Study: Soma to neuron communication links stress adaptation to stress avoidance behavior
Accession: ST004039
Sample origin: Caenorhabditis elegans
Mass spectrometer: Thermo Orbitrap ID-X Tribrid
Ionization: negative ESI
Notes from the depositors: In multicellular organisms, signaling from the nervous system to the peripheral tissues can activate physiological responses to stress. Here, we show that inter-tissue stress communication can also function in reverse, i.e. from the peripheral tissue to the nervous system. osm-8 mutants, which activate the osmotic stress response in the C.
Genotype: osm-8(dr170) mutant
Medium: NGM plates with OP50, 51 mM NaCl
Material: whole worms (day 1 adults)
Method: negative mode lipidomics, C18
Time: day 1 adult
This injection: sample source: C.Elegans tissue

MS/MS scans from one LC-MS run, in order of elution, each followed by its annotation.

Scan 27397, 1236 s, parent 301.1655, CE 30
121.0294 ... 100 C7H5O2- (C8H20O4 lost)
59.0136 ... 50 C2H3O2-
301.1691 ... 22 C15H25O6- (precursor)
72.9929 ... 12 C2HO3-
68.9265 ... 10
269.1760 ... 10
217.1839 ... 10
Identity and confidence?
Composition C15H25O6-; not identified further.

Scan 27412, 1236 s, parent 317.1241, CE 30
59.0138 ... 100 C2H3O2-
99.0456 ... 35 C5H7O2-
87.0090 ... 22 C3H3O3-
153.8840 ... 18
215.8118 ... 16
223.1998 ... 15
Annotation?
Composition C14H21O8-; not identified further.

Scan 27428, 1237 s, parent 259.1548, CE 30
121.0297 ... 100 C7H5O2- (C6H18O3 lost)
87.0087 ... 100 C3H3O3- (C10H20O2 lost)
59.0139 ... 86 C2H3O2-
259.1531 ... 68 C13H23O5- (precursor)
100.9405 ... 28
113.0612 ... 28 C6H9O2- (C7H14O3 lost)
Annotation?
Composition C13H23O5-; not identified further.

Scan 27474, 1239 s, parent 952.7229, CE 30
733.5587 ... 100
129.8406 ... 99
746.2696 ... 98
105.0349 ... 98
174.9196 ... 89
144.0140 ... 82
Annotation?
Unassigned.

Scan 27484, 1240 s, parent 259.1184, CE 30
259.1193 ... 100 C12H19O6- (precursor)
87.0089 ... 96 C3H3O3- (C9H16O3 lost)
121.0297 ... 88 C7H5O2- (C5H14O4 lost)
59.0137 ... 43 C2H3O2-
208.9462 ... 24
87.0451 ... 23 C4H7O2- (C8H12O4 lost)
What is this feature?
Composition C12H19O6-; not identified further.

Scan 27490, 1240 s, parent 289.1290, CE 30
59.0138 ... 100 C2H3O2-
60.0172 ... 10
228.9748 ... 10
204.9752 ... 7
61.9885 ... 5
229.9806 ... 5
Best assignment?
Composition C13H21O7-; not identified further. This ion alone may not settle the call.

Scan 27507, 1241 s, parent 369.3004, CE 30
59.0139 ... 100 C2H3O2-
99.0091 ... 95 C4H3O3-
316.2989 ... 46
149.0558 ... 46
What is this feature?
Composition C22H41O4-; not identified further.

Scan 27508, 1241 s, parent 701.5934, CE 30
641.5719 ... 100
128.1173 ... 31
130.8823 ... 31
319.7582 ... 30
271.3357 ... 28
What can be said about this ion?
Unknown.

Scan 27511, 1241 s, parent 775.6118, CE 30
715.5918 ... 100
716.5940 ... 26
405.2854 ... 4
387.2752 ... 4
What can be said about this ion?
No annotation.

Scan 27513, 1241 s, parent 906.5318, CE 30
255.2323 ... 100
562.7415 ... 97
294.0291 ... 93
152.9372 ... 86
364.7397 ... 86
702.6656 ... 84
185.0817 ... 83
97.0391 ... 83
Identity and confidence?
No confident match or formula.

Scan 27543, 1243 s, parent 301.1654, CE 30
121.0295 ... 100 C7H5O2- (C8H20O4 lost)
59.0139 ... 38 C2H3O2-
72.9933 ... 25 C2HO3-
301.1667 ... 22 C15H25O6- (precursor)
99.0459 ... 11 C5H7O2-
Best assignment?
Composition C15H25O6-; not identified further.

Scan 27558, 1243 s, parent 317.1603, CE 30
59.0138 ... 100 C2H3O2-
317.1594 ... 41 C15H25O7- (precursor)
99.0452 ... 33 C5H7O2-
113.0606 ... 25 C6H9O2-
257.1371 ... 22
163.9597 ... 20
56.0583 ... 17
Identity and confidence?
Composition C15H25O7-; not identified further.

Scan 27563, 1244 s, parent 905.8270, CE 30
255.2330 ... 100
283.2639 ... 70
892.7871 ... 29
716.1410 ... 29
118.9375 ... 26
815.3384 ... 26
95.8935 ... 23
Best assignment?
Not annotated.

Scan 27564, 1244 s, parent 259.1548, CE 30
87.0088 ... 100 C3H3O3- (C10H20O2 lost)
121.0295 ... 85 C7H5O2- (C6H18O3 lost)
59.0138 ... 73 C2H3O2-
127.0762 ... 32 C7H11O2- (C6H12O3 lost)
57.0349 ... 32 C3H5O-
103.8584 ... 28
145.8248 ... 27
101.8675 ... 23
Identity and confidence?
Composition C13H23O5-; not identified further.

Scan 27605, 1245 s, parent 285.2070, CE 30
59.0138 ... 100 C2H3O2-
121.0297 ... 67 C7H5O2- (C9H24O2 lost)
285.2084 ... 48 C16H29O4- (precursor)
101.9857 ... 16
87.0092 ... 16 C3H3O3- (C13H26O lost)
Which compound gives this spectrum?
Composition C16H29O4-; not identified further.

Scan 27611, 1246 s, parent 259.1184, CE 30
259.1194 ... 100 C12H19O6- (precursor)
87.0089 ... 98 C3H3O3- (C9H16O3 lost)
121.0298 ... 93 C7H5O2- (C5H14O4 lost)
59.0138 ... 75 C2H3O2-
57.0345 ... 39 C3H5O-
123.0453 ... 30 C7H7O2- (C5H12O4 lost)
241.2424 ... 27
73.9334 ... 26
51.0730 ... 26
113.0612 ... 24 C6H9O2- (C6H10O4 lost)
What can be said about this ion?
Composition C12H19O6-; not identified further.

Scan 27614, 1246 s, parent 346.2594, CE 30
59.0137 ... 100 C2H3O2-
218.7565 ... 9
98.9189 ... 9
98.1223 ... 9
61.0359 ... 7
Best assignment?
Composition C18H36NO5-; not identified further.

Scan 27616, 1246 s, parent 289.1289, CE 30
59.0138 ... 100 C2H3O2-
228.9746 ... 14
60.0172 ... 12
204.9747 ... 5
61.9884 ... 4
289.1297 ... 3 C13H21O7- (precursor)
186.9649 ... 3
What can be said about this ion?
Composition C13H21O7-; not identified further. This ion alone may not settle the call.

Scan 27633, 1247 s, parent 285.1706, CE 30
59.0138 ... 100 C2H3O2-
121.0298 ... 43 C7H5O2- (C8H20O3 lost)
133.0659 ... 13 C9H9O- (C6H16O4 lost)
What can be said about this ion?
Composition C15H25O5-; not identified further.

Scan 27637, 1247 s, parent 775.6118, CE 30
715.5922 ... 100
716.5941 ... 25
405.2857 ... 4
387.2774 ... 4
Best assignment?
No annotation.

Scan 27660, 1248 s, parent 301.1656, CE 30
121.0295 ... 100 C7H5O2- (C8H20O4 lost)
59.0139 ... 24 C2H3O2-
72.9931 ... 17 C2HO3-
301.1662 ... 16 C15H25O6- (precursor)
146.8587 ... 8
87.0087 ... 8 C3H3O3-
Identity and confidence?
Composition C15H25O6-; not identified further.

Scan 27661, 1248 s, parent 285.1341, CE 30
59.0138 ... 100 C2H3O2-
121.0295 ... 54 C7H5O2- (C7H16O4 lost)
87.0090 ... 17 C3H3O3- (C11H18O3 lost)
Which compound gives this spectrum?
Composition C14H21O6-; not identified further.

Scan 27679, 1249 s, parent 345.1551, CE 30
59.0138 ... 100 C2H3O2-
345.1530 ... 28 C16H25O8- (precursor)
87.0086 ... 25 C3H3O3-
113.0605 ... 16 C6H9O2-
57.0345 ... 11 C3H5O-
97.0657 ... 11 C6H9O-
73.0294 ... 8 C3H5O2-
99.0452 ... 7 C5H7O2-
112.9855 ... 7
61.9883 ... 6
285.1336 ... 6 C14H21O6- (C2H4O2 lost)
87.0453 ... 5 C4H7O2-
235.9738 ... 5
159.0665 ... 4 C7H11O4- (C9H14O4 lost)
143.0714 ... 4 C7H11O3-
121.0294 ... 4 C7H5O2-
267.1236 ... 4 C14H19O5- (C2H6O3 lost)
71.0139 ... 4 C3H3O2-
95.0501 ... 4 C6H7O-
139.0765 ... 4
169.0867 ... 4
285.1718 ... 4
What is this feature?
Ion formula probably C16H25O8-.

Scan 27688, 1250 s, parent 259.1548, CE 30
121.0299 ... 100 C7H5O2- (C6H18O3 lost)
87.0089 ... 81 C3H3O3- (C10H20O2 lost)
259.1552 ... 70 C13H23O5- (precursor)
59.0139 ... 65 C2H3O2-
73.0298 ... 32 C3H5O2- (C10H18O3 lost)
245.8882 ... 29
175.2195 ... 25
What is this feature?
Composition C13H23O5-; not identified further.

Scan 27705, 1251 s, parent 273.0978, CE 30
59.0139 ... 100 C2H3O2-
87.0088 ... 70 C3H3O3- (C9H14O4 lost)
213.0778 ... 60 C10H13O5- (C2H4O2 lost)
273.0992 ... 39 C12H17O7- (precursor)
What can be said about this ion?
Composition C12H17O7-; not identified further.
